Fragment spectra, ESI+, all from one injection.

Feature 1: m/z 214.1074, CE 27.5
70.066 10000 = C4H8N+ (loss of C6H8O4)
112.076 4280 = C6H10NO+ (loss of C4H6O3)
214.107 1200 = C10H16NO4+ precursor
150.969 430
140.071 230
172.097 230
Ion C10H16NO4+, likely [M+H]+ of C10H15NO4; structure open. Class: Carboxylic acids and derivatives. (p = 0.93).
Possible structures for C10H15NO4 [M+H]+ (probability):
  2-oxopropyl (2S)-1-acetylpyrrolidine-2-carboxylate, CC(=O)COC(=O)C1CCCN1C(C)=O, p=19%
  other, p=81%

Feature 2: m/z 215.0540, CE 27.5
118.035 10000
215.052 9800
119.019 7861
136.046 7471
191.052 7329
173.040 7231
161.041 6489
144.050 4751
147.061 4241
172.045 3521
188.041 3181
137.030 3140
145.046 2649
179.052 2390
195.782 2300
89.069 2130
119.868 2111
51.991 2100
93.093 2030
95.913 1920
Not annotated.

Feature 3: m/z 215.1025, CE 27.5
215.103 10000 = C9H15N2O4+ precursor
137.071 5410 = C7H9N2O+ (loss of C2H6O3)
151.087 4580 = C8H11N2O+ (loss of CH2O2 + H2O)
179.081 4390 = C9H11N2O2+ (loss of 2 H2O)
133.076 3301 = C8H9N2+ (loss of CH6O4)
125.071 2661 = C6H9N2O+ (loss of C3H6O3)
197.092 2340 = C9H13N2O3+ (loss of H2O)
121.076 1610 = C7H9N2+ (loss of C2H6O4)
110.060 1550 = C6H8NO+ (loss of C3H7NO3)
149.071 1460 = C8H9N2O+ (loss of CH6O3)
123.056 1450 = C6H7N2O+ (loss of C3H8O3)
124.063 1290 = C6H8N2O+•
161.071 1260 = C9H9N2O+ (loss of 3 H2O)
123.092 1160 = C7H11N2+ (loss of C2H4O4)
95.061 920 = C5H7N2+ (loss of C4H8O4)
61.029 850 = C2H5O2+ (loss of C7H10N2O2)
80.050 700 = C5H6N+ (loss of C4H9NO4)
153.066 680 = C7H9N2O2+ (loss of C2H6O2)
167.081 600 = C8H11N2O2+ (loss of CH4O2)
119.061 450 = C7H7N2+ (loss of C2H8O4)
148.063 390
122.084 380
92.050 350 = C6H6N+ (loss of C3H9NO4)
82.066 330 = C5H8N+ (loss of C4H7NO4)
109.076 320 = C6H9N2+ (loss of C3H6O4)
106.065 300 = C7H8N+ (loss of C2H7NO4)
97.076 270 = C5H9N2+ (loss of C4H6O4)
65.039 240 = C5H5+ (loss of C4H10N2O4)
Ion C9H15N2O4+, likely [M+H]+ of C9H14N2O4; structure open. Class: Diazines. (p = 0.97).
Possible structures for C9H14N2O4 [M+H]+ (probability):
  1-(5-methylpyrazin-2-yl)butane-1,2,3,4-tetrol, Cc1cnc(C(O)C(O)C(O)CO)cn1, p=9%
  1-(6-methylpyrazin-2-yl)butane-1,2,3,4-tetrol, Cc1cncc(C(O)C(O)C(O)CO)n1, p=6%
  OCc1nccnc1CC(O)C(O)CO (in silico), p=4%
  OCc1cncc(CC(O)C(O)CO)n1 (in silico), p=3%
  other, p=78%

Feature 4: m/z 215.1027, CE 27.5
215.103 10000 = C9H15N2O4+ precursor
137.071 4561 = C7H9N2O+ (loss of C2H6O3)
151.087 3999 = C8H11N2O+ (loss of CH2O2 + H2O)
179.082 3730 = C9H11N2O2+ (loss of 2 H2O)
133.076 2350 = C8H9N2+ (loss of CH6O4)
125.071 2330 = C6H9N2O+ (loss of C3H6O3)
197.092 2100 = C9H13N2O3+ (loss of H2O)
124.063 1689 = C6H8N2O+•
169.134 1620
110.060 1610 = C6H8NO+ (loss of C3H7NO3)
121.076 1560 = C7H9N2+ (loss of C2H6O4)
123.055 1530 = C6H7N2O+ (loss of C3H8O3)
149.071 1429 = C8H9N2O+ (loss of CH6O3)
161.071 1260 = C9H9N2O+ (loss of 3 H2O)
95.061 1010 = C5H7N2+ (loss of C4H8O4)
123.092 1000 = C7H11N2+ (loss of C2H4O4)
61.029 870 = C2H5O2+ (loss of C7H10N2O2)
80.050 800 = C5H6N+ (loss of C4H9NO4)
153.066 750 = C7H9N2O2+ (loss of C2H6O2)
119.019 620
167.082 550 = C8H11N2O2+ (loss of CH4O2)
82.066 530 = C5H8N+ (loss of C4H7NO4)
72.081 520 = C4H10N+ (loss of C5H5NO4)
106.066 470 = C7H8N+ (loss of C2H7NO4)
70.066 460 = C4H8N+ (loss of C5H7NO4)
92.050 440 = C6H6N+ (loss of C3H9NO4)
109.076 440 = C6H9N2+ (loss of C3H6O4)
175.045 430
Ion C9H15N2O4+, likely [M+H]+ of C9H14N2O4; structure open. Class: Diazines. (p = 0.95).
Possible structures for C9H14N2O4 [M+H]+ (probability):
  1-(5-methylpyrazin-2-yl)butane-1,2,3,4-tetrol, Cc1cnc(C(O)C(O)C(O)CO)cn1, p=9%
  1-(6-methylpyrazin-2-yl)butane-1,2,3,4-tetrol, Cc1cncc(C(O)C(O)C(O)CO)n1, p=6%
  OCc1nccnc1CC(O)C(O)CO (in silico), p=4%
  OCc1cncc(CC(O)C(O)CO)n1 (in silico), p=3%
  other, p=78%

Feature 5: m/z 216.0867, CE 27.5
106.065 10000 = C7H8N+ (loss of C2H6O5)
134.060 9019 = C8H8NO+ (loss of CH6O4)
152.071 8862 = C8H10NO2+ (loss of CH2O2 + H2O)
74.024 8711 = C2H4NO2+ (loss of C7H10O3)
155.070 7710 = C8H11O3+ (loss of CH3NO2)
107.050 7271 = C7H7O+ (loss of C2H7NO4)
79.055 6929 = C6H7+ (loss of C3H7NO5)
216.087 5430 = C9H14NO5+ precursor
198.076 5239 = C9H12NO4+ (loss of H2O)
83.050 4980 = C5H7O+ (loss of C4H7NO4)
108.057 4661 = C7H8O+•
111.044 4641 = C6H7O2+ (loss of C3H7NO3)
55.055 3530 = C4H7+ (loss of C5H7NO5)
180.066 3501 = C9H10NO3+ (loss of 2 H2O)
70.066 3359 = C4H8N+ (loss of C5H6O5)
135.044 3101 = C8H7O2+ (loss of CH7NO3)
80.050 2839 = C5H6N+ (loss of C4H8O5)
173.081 2600 = C8H13O4+ (loss of HNCO)
136.076 2571 = C8H10NO+ (loss of CH4O4)
129.055 2561 = C6H9O3+ (loss of C3H5NO2)
170.081 2529 = C8H12NO3+ (loss of CH2O2)
118.065 2430 = C8H8N+ (loss of CH6O5)
116.071 2300 = C5H10NO2+ (loss of C4H4O3)
72.081 2250 = C4H10N+ (loss of C5H4O5)
101.060 1880 = C5H9O2+ (loss of C4H5NO3)
95.050 1780 = C6H7O+ (loss of C3H7NO4)
91.055 1689 = C7H7+ (loss of C2H7NO5)
110.060 1620 = C6H8NO+ (loss of C3H6O4)
Ion C9H14NO5+, likely [M+H]+ of C9H13NO5; structure open. Class: Carboxylic acids and derivatives. (p = 0.98).

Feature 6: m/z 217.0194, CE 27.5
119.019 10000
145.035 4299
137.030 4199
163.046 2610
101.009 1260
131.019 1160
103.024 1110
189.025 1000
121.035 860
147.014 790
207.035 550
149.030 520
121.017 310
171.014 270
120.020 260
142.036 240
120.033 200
No confident match or formula.

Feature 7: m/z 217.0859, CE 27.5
161.096 10000 = C11H13O+ (loss of C2O2)
217.086 9731 = C13H13O3+ precursor
199.075 6812 = C13H11O2+ (loss of H2O)
155.070 6318
83.050 4199 = C5H7O+ (loss of C8H6O2)
111.044 4041 = C6H7O2+ (loss of C7H6O)
129.070 3569 = C10H9+ (loss of C3H4O3)
55.055 3169 = C4H7+ (loss of C9H6O3)
128.062 3130 = C10H8+•
187.076 3110 = C12H11O2+ (loss of CH2O)
172.052 2681 = C11H8O2+•
189.091 2610 = C12H13O2+ (loss of CO)
173.081 2520
159.081 2460 = C11H11O+ (loss of C2H2O2)
91.055 2220 = C7H7+ (loss of C6H6O3)
146.073 2111 = C10H10O+•
174.068 1910 = C11H10O2+•
105.070 1840 = C8H9+ (loss of C5H4O3)
184.052 1820 = C12H8O2+•
145.065 1610 = C10H9O+ (loss of C3H4O2)
131.049 1591 = C9H7O+ (loss of C4H6O2)
129.055 1550 = C6H9O3+ (loss of C7H4)
157.065 1490 = C11H9O+ (loss of C2H4O2)
101.060 1410 = C5H9O2+ (loss of C8H4O)
156.057 1270 = C11H8O+•
144.057 1260 = C10H8O+•
186.065 1200
115.054 1180 = C9H7+ (loss of C4H6O3)
Ion formula C13H13O3+; adduct and structure open. (p = 0.99).

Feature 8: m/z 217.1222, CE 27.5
121.065 10000 = C8H9O+ (loss of C6H8O)
81.071 7451 = C6H9+ (loss of C8H8O2)
155.070 5850
83.050 4199 = C5H7O+ (loss of C9H10O)
217.123 4141 = C14H17O2+ precursor
109.065 3921 = C7H9O+ (loss of C7H8O)
111.044 3721 = C6H7O2+ (loss of C8H10)
79.055 3621 = C6H7+ (loss of C8H10O2)
199.112 3291 = C14H15O+ (loss of H2O)
127.075 3101 = C7H11O2+ (loss of C7H6)
55.055 2930 = C4H7+ (loss of C10H10O2)
157.101 2549 = C12H13+ (loss of C2H4O2)
105.070 2280 = C8H9+ (loss of C6H8O2)
171.117 2220 = C13H15+ (loss of CH2O2)
91.055 2190 = C7H7+ (loss of C7H10O2)
93.070 2111 = C7H9+ (loss of C7H8O2)
173.081 2020
143.086 1760 = C11H11+ (loss of C3H6O2)
129.070 1530 = C10H9+ (loss of C4H8O2)
175.112 1520 = C12H15O+ (loss of C2H2O)
119.086 1420 = C9H11+ (loss of C5H6O2)
129.055 1350
101.060 1281 = C5H9O2+ (loss of C9H8)
67.055 1190 = C5H7+ (loss of C9H10O2)
95.050 1150 = C6H7O+ (loss of C8H10O)
142.078 1140 = C11H10+•
189.128 1090 = C13H17O+ (loss of CO)
181.102 960 = C14H13+ (loss of 2 H2O)
Ion formula C14H17O2+; adduct and structure open. (p = 0.99).

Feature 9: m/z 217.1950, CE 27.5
217.195 10000 = C16H25+ precursor
119.086 7168 = C9H11+ (loss of C7H14)
155.070 6431
161.133 6099 = C12H17+ (loss of C4H8)
105.070 5371 = C8H9+ (loss of C8H16)
95.086 5249 = C7H11+ (loss of C9H14)
109.102 4919 = C8H13+ (loss of C8H12)
133.101 4500 = C10H13+ (loss of C6H12)
81.071 4189 = C6H9+ (loss of C10H16)
147.117 4099 = C11H15+ (loss of C5H10)
111.044 4089
107.086 4050 = C8H11+ (loss of C8H14)
55.055 3879 = C4H7+ (loss of C12H18)
83.050 3450
121.101 3430 = C9H13+ (loss of C7H12)
69.071 3020 = C5H9+ (loss of C11H16)
67.055 2891 = C5H7+ (loss of C11H18)
173.081 2800
123.117 2440 = C9H15+ (loss of C7H10)
93.070 2220 = C7H9+ (loss of C9H16)
159.117 2120 = C12H15+ (loss of C4H10)
175.148 2111 = C13H19+ (loss of C3H6)
199.148 1949
91.055 1620 = C7H7+ (loss of C9H18)
129.055 1331
79.055 1240 = C6H7+ (loss of C10H18)
101.060 1200
83.086 1130 = C6H11+ (loss of C10H14)
Ion formula C16H25+; adduct and structure open. (p = 1.00).

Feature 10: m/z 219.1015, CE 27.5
189.091 10000 = C12H13O2+ (loss of CH2O)
219.102 8676 = C13H15O3+ precursor
174.068 8519 = C11H10O2+•
203.143 6295
129.070 5424 = C10H9+ (loss of C3H6O3)
131.086 5284 = C10H11+ (loss of C3H4O3)
141.070 4660 = C11H9+ (loss of C2H6O3)
159.081 4189 = C11H11O+ (loss of C2H4O2)
201.091 3824 = C13H13O2+ (loss of H2O)
158.073 3147 = C11H10O+•
91.055 2695 = C7H7+ (loss of C6H8O3)
157.065 2591 = C11H9O+ (loss of C2H6O2)
186.068 2017 = C12H10O2+•
169.065 1877 = C12H9O+ (loss of CH6O2)
115.055 1738 = C9H7+ (loss of C4H8O3)
119.086 1704 = C9H11+ (loss of C4H4O3)
128.062 1634 = C10H8+•
175.075 1634 = C11H11O2+ (loss of C2H4O)
121.101 1582 = C9H13+ (loss of C4H2O3)
133.101 1565 = C10H13+ (loss of C3H2O3)
144.057 1373 = C10H8O+•
145.065 1373 = C10H9O+ (loss of C3H6O2)
131.049 1286 = C9H7O+ (loss of C4H8O2)
105.070 1095 = C8H9+ (loss of C5H6O3)
116.063 1078 = C9H8+•
173.060 1061 = C11H9O2+ (loss of C2H6O)
161.133 956
93.070 922 = C7H9+ (loss of C6H6O3)
Ion formula C13H15O3+; adduct and structure open. (p = 1.00).

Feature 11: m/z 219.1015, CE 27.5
189.091 10000 = C12H13O2+ (loss of CH2O)
219.102 9408 = C13H15O3+ precursor
174.068 9065 = C11H10O2+•
203.143 6479
129.070 5803 = C10H9+ (loss of C3H6O3)
131.086 5191 = C10H11+ (loss of C3H4O3)
201.091 4460 = C13H13O2+ (loss of H2O)
141.070 4441 = C11H9+ (loss of C2H6O3)
159.081 3727 = C11H11O+ (loss of C2H4O2)
133.101 3076 = C10H13+ (loss of C3H2O3)
105.070 2994 = C8H9+ (loss of C5H6O3)
158.073 2954 = C11H10O+•
91.055 2710 = C7H7+ (loss of C6H8O3)
119.086 2586 = C9H11+ (loss of C4H4O3)
157.065 2546 = C11H9O+ (loss of C2H6O2)
186.067 2179 = C12H10O2+•
121.101 2057 = C9H13+ (loss of C4H2O3)
115.054 1793 = C9H7+ (loss of C4H8O3)
175.075 1793 = C11H11O2+ (loss of C2H4O)
169.065 1691 = C12H9O+ (loss of CH6O2)
128.062 1670 = C10H8+•
81.071 1630 = C6H9+ (loss of C7H6O3)
151.039 1528 = C8H7O3+ (loss of C5H8)
93.070 1446 = C7H9+ (loss of C6H6O3)
145.101 1426 = C11H13+ (loss of C2H2O3)
159.117 1405
161.133 1405
117.070 1344 = C9H9+ (loss of C4H6O3)
Ion formula C13H15O3+; adduct and structure open. (p = 1.00).

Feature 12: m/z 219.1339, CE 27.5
155.118 10000 = C8H15N2O+ (loss of CH2O2 + H2O)
74.097 6872 = C4H12N+ (loss of C5H7NO4)
202.107 6162 = C9H16NO4+ (loss of NH3)
203.143 5451
82.029 3384 = C4H4NO+ (loss of C5H15NO3)
146.045 3028 = C5H8NO4+ (loss of C4H11N)
57.071 2587 = C4H9+ (loss of C5H10N2O4)
74.024 2482 = C2H4NO2+ (loss of C7H15NO2)
121.101 1330
201.123 1108 = C9H17N2O3+ (loss of H2O)
133.101 1093
158.118 1064 = C8H16NO2+ (loss of CH3NO2)
119.086 1019
100.040 946 = C4H6NO2+ (loss of C5H13NO2)
219.135 887 = C9H19N2O4+ precursor
161.133 709
105.070 665 = C8H9+ (loss of CH10N2O4)
118.050 665 = C4H8NO3+ (loss of C5H11NO)
184.097 635 = C9H14NO3+ (loss of H2O + NH3)
127.123 620 = C7H15N2+ (loss of C2H4O4)
103.040 606 = C4H7O3+ (loss of C5H12N2O)
159.029 561
72.082 532 = C4H10N+ (loss of C5H9NO4)
75.045 487 = C3H7O2+ (loss of C6H12N2O2)
79.055 487 = C6H7+ (loss of C3H12N2O4)
145.065 487
87.045 473 = C4H7O2+ (loss of C5H12N2O2)
107.086 473 = C8H11+ (loss of CH8N2O4)
Ion C9H19N2O4+, likely [M+H]+ of C9H18N2O4; structure open. Class: Carboxylic acids and derivatives. (p = 0.97).

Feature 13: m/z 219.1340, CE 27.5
155.118 10000 = C8H15N2O+ (loss of CH2O2 + H2O)
74.097 6680 = C4H12N+ (loss of C5H7NO4)
202.107 6011 = C9H16NO4+ (loss of NH3)
82.029 3181 = C4H4NO+ (loss of C5H15NO3)
146.045 2690 = C5H8NO4+ (loss of C4H11N)
74.024 2539 = C2H4NO2+ (loss of C7H15NO2)
57.071 2400 = C4H9+ (loss of C5H10N2O4)
203.143 2240
201.123 1050 = C9H17N2O3+ (loss of H2O)
219.134 830 = C9H19N2O4+ precursor
100.040 670 = C4H6NO2+ (loss of C5H13NO2)
118.050 580 = C4H8NO3+ (loss of C5H11NO)
184.097 560 = C9H14NO3+ (loss of H2O + NH3)
72.045 550 = C3H6NO+ (loss of C6H13NO3)
127.123 550 = C7H15N2+ (loss of C2H4O4)
133.101 470
119.086 440
121.101 440
159.029 430
173.129 380
83.013 370
103.039 320
72.081 300
73.029 270
75.045 270
161.132 250
55.019 240
101.024 240
Ion C9H19N2O4+, likely [M+H]+ of C9H18N2O4; structure open. Class: Carboxylic acids and derivatives. (p = 0.99).

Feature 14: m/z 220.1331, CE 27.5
120.081 10000 = C8H10N+ (loss of C5H8O2)
73.066 1190 = C4H9O+ (loss of C9H9NO)
146.060 1160 = C9H8NO+ (loss of C4H10O)
118.065 1150 = C8H8N+ (loss of C5H10O2)
103.055 1080 = C8H7+ (loss of C5H11NO2)
205.159 900
55.055 680 = C4H7+ (loss of C9H11NO2)
91.055 550 = C7H7+ (loss of C6H11NO2)
204.146 490
174.127 460 = C12H16N+ (loss of CH2O2)
117.070 410 = C9H9+ (loss of C4H9NO2)
83.050 340
105.070 320
93.070 310
220.133 260 = C13H18NO2+ precursor
128.050 240
202.122 210
Ion C13H18NO2+, likely [M+H]+ of C13H17NO2; structure open. (p = 0.74).
Possible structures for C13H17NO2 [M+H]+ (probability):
  CC(C)C(O)C(=O)NC=Cc1ccccc1 (in silico), p=12%
  other, p=88%

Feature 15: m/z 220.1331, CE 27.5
120.081 10000 = C8H10N+ (loss of C5H8O2)
73.066 1450 = C4H9O+ (loss of C9H9NO)
118.066 1300 = C8H8N+ (loss of C5H10O2)
146.060 1190 = C9H8NO+ (loss of C4H10O)
103.055 1180 = C8H7+ (loss of C5H11NO2)
205.159 750
55.055 610 = C4H7+ (loss of C9H11NO2)
117.070 580 = C9H9+ (loss of C4H9NO2)
91.055 490 = C7H7+ (loss of C6H11NO2)
174.128 480 = C12H16N+ (loss of CH2O2)
83.050 410 = C5H7O+ (loss of C8H11NO)
133.028 340
204.147 320
220.132 270 = C13H18NO2+ precursor
128.050 260
93.070 250
176.070 230
Ion C13H18NO2+, likely [M+H]+ of C13H17NO2; structure open. (p = 0.74).
Possible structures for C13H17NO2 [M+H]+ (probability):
  CC(C)C(O)C(=O)NC=Cc1ccccc1 (in silico), p=12%
  other, p=88%

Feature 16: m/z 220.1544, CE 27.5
82.066 10000 = C5H8N+ (loss of C5H14O4)
152.107 9951 = C9H14NO+ (loss of CH8O3)
94.066 8179 = C6H8N+ (loss of C4H14O4)
124.112 3630 = C8H14N+ (loss of C2H8O4)
129.091 3181 = C7H13O2+ (loss of C3H9NO2)
74.061 3159 = C3H8NO+ (loss of C7H14O3)
97.065 2150 = C6H9O+ (loss of C4H13NO3)
220.155 2150 = C10H22NO4+ precursor
170.118 1880 = C9H16NO2+ (loss of CH6O2)
83.050 1830 = C5H7O+ (loss of C5H15NO3)
88.076 1479 = C4H10NO+ (loss of C6H12O3)
69.071 1429 = C5H9+ (loss of C5H13NO4)
56.966 1420
134.096 1200 = C9H12N+ (loss of CH10O4)
57.034 1090 = C3H5O+ (loss of C7H17NO3)
96.081 990 = C6H10N+ (loss of C4H12O4)
202.144 990 = C10H20NO3+ (loss of H2O)
61.029 860 = C2H5O2+ (loss of C8H17NO2)
98.976 820
95.074 810
71.050 790 = C4H7O+ (loss of C6H15NO3)
122.097 760 = C8H12N+ (loss of C2H10O4)
116.986 610
70.066 580 = C4H8N+ (loss of C6H14O4)
97.029 560 = C5H5O2+ (loss of C5H17NO2)
73.029 550 = C3H5O2+ (loss of C7H17NO2)
184.134 540 = C10H18NO2+ (loss of 2 H2O)
55.055 520 = C4H7+ (loss of C6H15NO4)
Ion C10H22NO4+, likely [M+H]+ of C10H21NO4; structure open. (p = 0.99).

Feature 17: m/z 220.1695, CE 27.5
220.169 10000 = C14H22NO+ precursor
176.143 3091 = C12H18N+ (loss of C2H4O)
118.065 1290 = C8H8N+ (loss of C6H14O)
162.091 770 = C10H12NO+ (loss of C4H10)
176.107 460 = C11H14NO+ (loss of C3H8)
146.096 390 = C10H12N+ (loss of C4H10O)
190.122 390 = C12H16NO+ (loss of C2H6)
132.081 370 = C9H10N+ (loss of C5H12O)
177.115 160
133.088 120
134.096 100
177.147 100
202.159 100
205.159 80
160.112 70
Ion C14H22NO+, likely [M+H]+ of C14H21NO; structure open. (p = 0.98).
Possible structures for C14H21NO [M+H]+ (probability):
  4-(4-butylphenyl)morpholine, CCCCc1ccc(N2CCOCC2)cc1, p=14%
  4-[4-(2-methylpropyl)phenyl]morpholine, CC(C)Cc1ccc(N2CCOCC2)cc1, p=5%
  4-[3-(2-methylpropyl)phenyl]morpholine, CC(C)Cc1cccc(N2CCOCC2)c1, p=4%
  other, p=77%

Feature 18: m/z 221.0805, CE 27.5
221.081 10000 = C12H13O4+ precursor
206.057 2539 = C11H10O4+•
205.050 2090 = C11H9O4+ (loss of CH4)
81.071 260 = C6H9+ (loss of C6H4O4)
119.086 210 = C9H11+ (loss of C3H2O4)
95.086 160
105.070 160 = C8H9+ (loss of C4H4O4)
91.055 150 = C7H7+ (loss of C5H6O4)
165.018 140 = C8H5O4+ (loss of C4H8)
179.034 140 = C9H7O4+ (loss of C3H6)
79.055 130 = C6H7+ (loss of C6H6O4)
161.133 130
93.070 120 = C7H9+ (loss of C5H4O4)
107.086 120 = C8H11+ (loss of C4H2O4)
147.044 120 = C9H7O2+ (loss of C3H6O2)
67.055 110 = C5H7+ (loss of C7H6O4)
109.101 110
133.101 100
192.043 100
121.102 90
153.018 90
161.060 90
193.086 90
55.055 80
69.071 80
147.117 80
163.039 80
175.148 80
Ion formula C12H13O4+; adduct and structure open. (p = 1.00).

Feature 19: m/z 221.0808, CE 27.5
221.081 10000 = C12H13O4+ precursor
190.062 9189 = C11H10O3+•
193.086 5811 = C11H13O3+ (loss of CO)
163.039 5771 = C9H7O3+ caffeoyl acylium
147.044 4851 = C9H7O2+ coumaroyl acylium
206.057 4690 = C11H10O4+•
162.068 3770 = C10H10O2+•
178.062 3530 = C10H10O3+•
191.034 3040 = C10H7O4+ (loss of C2H6)
175.039 2600 = C10H7O3+ (loss of C2H6O)
135.044 2500 = C8H7O2+ (loss of C4H6O2)
119.049 1970 = C8H7O+ (loss of C4H6O3)
102.047 1429 = C8H6+•
131.049 1400 = C9H7O+ (loss of C3H6O3)
161.060 1400 = C10H9O2+ (loss of C2H4O2)
91.055 1340 = C7H7+ benzyl/tropylium
107.049 1331 = C7H7O+ (loss of C5H6O3)
79.055 1270 = C6H7+ (loss of C6H6O4)
130.041 1260 = C9H6O+•
149.023 1190
160.052 1180 = C10H8O2+•
132.057 1170 = C9H8O+•
177.055 1120 = C10H9O3+ feruloyl acylium
188.046 1010 = C11H8O3+•
105.070 940
176.047 870
103.055 860
95.050 820
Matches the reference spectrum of 3,4,5-Trimethoxycinnamic acid. Formula C12H14O5, ion [M+H-H2O]+, structure COc1cc(C=CC(=O)O)cc(OC)c1OC. A positional isomer or stereoisomer could give the same spectrum. Class: Cinnamic acids and derivatives.

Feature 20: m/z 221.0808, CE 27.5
221.081 10000 = C12H13O4+ precursor
190.062 8271 = C11H10O3+•
163.039 5439 = C9H7O3+ (loss of C3H6O)
193.086 5298 = C11H13O3+ (loss of CO)
147.044 5088 = C9H7O2+ (loss of C3H6O2)
149.023 4360 = C8H5O3+ (loss of C4H8O)
206.058 4241 = C11H10O4+•
162.068 3701 = C10H10O2+•
178.062 3420 = C10H10O3+•
191.034 2820 = C10H7O4+ (loss of C2H6)
175.039 2390 = C10H7O3+ (loss of C2H6O)
135.044 2200 = C8H7O2+ (loss of C4H6O2)
119.049 2130 = C8H7O+ (loss of C4H6O3)
91.055 1870 = C7H7+ (loss of C5H6O4)
161.060 1460 = C10H9O2+ (loss of C2H4O2)
107.050 1440 = C7H7O+ (loss of C5H6O3)
105.070 1320 = C8H9+ (loss of C4H4O4)
102.047 1281 = C8H6+•
160.052 1260 = C10H8O2+•
131.049 1230 = C9H7O+ (loss of C3H6O3)
130.041 1200 = C9H6O+•
79.055 1170 = C6H7+ (loss of C6H6O4)
149.060 1150 = C9H9O2+ (loss of C3H4O2)
132.057 1100 = C9H8O+•
177.055 1090 = C10H9O3+ (loss of C2H4O)
189.055 950 = C11H9O3+ (loss of CH4O)
176.047 900 = C10H8O3+•
67.055 870 = C5H7+ (loss of C7H6O4)
Ion formula C12H13O4+; adduct and structure open. Class: Cinnamic acids and derivatives. (p = 1.00).

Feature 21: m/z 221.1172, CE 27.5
165.055 10000 = C9H9O3+ (loss of C4H8)
69.071 3701 = C5H9+ (loss of C8H8O3)
221.117 2490 = C13H17O3+ precursor
189.091 1450 = C12H13O2+ (loss of CH4O)
135.044 1080 = C8H7O2+ (loss of C5H10O)
190.062 1050
147.044 970 = C9H7O2+ (loss of C4H10O)
105.070 950 = C8H9+ (loss of C5H8O3)
81.071 940 = C6H9+ (loss of C7H8O3)
95.086 930 = C7H11+ (loss of C6H6O3)
133.029 820 = C8H5O2+ (loss of C5H12O)
91.055 810 = C7H7+ (loss of C6H10O3)
206.057 800
79.055 790 = C6H7+ (loss of C7H10O3)
119.086 720 = C9H11+ (loss of C4H6O3)
107.086 700 = C8H11+ (loss of C5H6O3)
163.039 700 = C9H7O3+ (loss of C4H10)
109.065 690 = C7H9O+ (loss of C6H8O2)
93.071 680 = C7H9+ (loss of C6H8O3)
193.087 670 = C11H13O3+ (loss of C2H4)
191.034 650
153.055 640 = C8H9O3+ (loss of C5H8)
67.055 600 = C5H7+ (loss of C8H10O3)
109.102 530 = C8H13+ (loss of C5H4O3)
121.065 520 = C8H9O+ (loss of C5H8O2)
105.034 500 = C7H5O+ (loss of C6H12O2)
137.060 500 = C8H9O2+ (loss of C5H8O)
133.101 480 = C10H13+ (loss of C3H4O3)
Ion C13H17O3+, likely [M+H]+ of C13H16O3; structure open. (p = 0.94).
Possible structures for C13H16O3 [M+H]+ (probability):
  COC(=O)c1ccc(O)c(CC=C(C)C)c1, p=48%
  other, p=52%

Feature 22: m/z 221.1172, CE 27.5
165.055 10000 = C9H9O3+ (loss of C4H8)
69.071 5098 = C5H9+ (loss of C8H8O3)
105.070 3359 = C8H9+ (loss of C5H8O3)
190.062 2020
193.086 1970 = C11H13O3+ (loss of C2H4)
206.058 1851
221.116 1810 = C13H17O3+ precursor
147.044 1790 = C9H7O2+ (loss of C4H10O)
81.071 1780 = C6H9+ (loss of C7H8O3)
163.039 1700 = C9H7O3+ (loss of C4H10)
91.055 1560 = C7H7+ (loss of C6H10O3)
189.091 1520 = C12H13O2+ (loss of CH4O)
95.086 1429 = C7H11+ (loss of C6H6O3)
135.044 1340 = C8H7O2+ (loss of C5H10O)
119.086 1300 = C9H11+ (loss of C4H6O3)
79.055 1220 = C6H7+ (loss of C7H10O3)
107.086 1200 = C8H11+ (loss of C5H6O3)
133.029 1170 = C8H5O2+ (loss of C5H12O)
67.055 1050 = C5H7+ (loss of C8H10O3)
93.070 1010 = C7H9+ (loss of C6H8O3)
191.034 1000
109.101 950 = C8H13+ (loss of C5H4O3)
178.062 950
133.101 920 = C10H13+ (loss of C3H4O3)
161.060 900 = C10H9O2+ (loss of C3H8O)
148.076 860
147.117 840 = C11H15+ (loss of C2H2O3)
131.049 830 = C9H7O+ (loss of C4H10O2)
Ion C13H17O3+, likely [M+H]+ of C13H16O3; structure open. (p = 0.93).
Possible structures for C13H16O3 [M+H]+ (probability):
  COC(=O)c1ccc(O)c(CC=C(C)C)c1, p=48%
  methyl 2-hydroxy-5-(3-methylbut-2-enyl)benzoate, COC(=O)c1cc(CC=C(C)C)ccc1O, p=7%
  other, p=45%

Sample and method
Study organism: Indigofera bungeana
MS platform: Q Exactive
Study: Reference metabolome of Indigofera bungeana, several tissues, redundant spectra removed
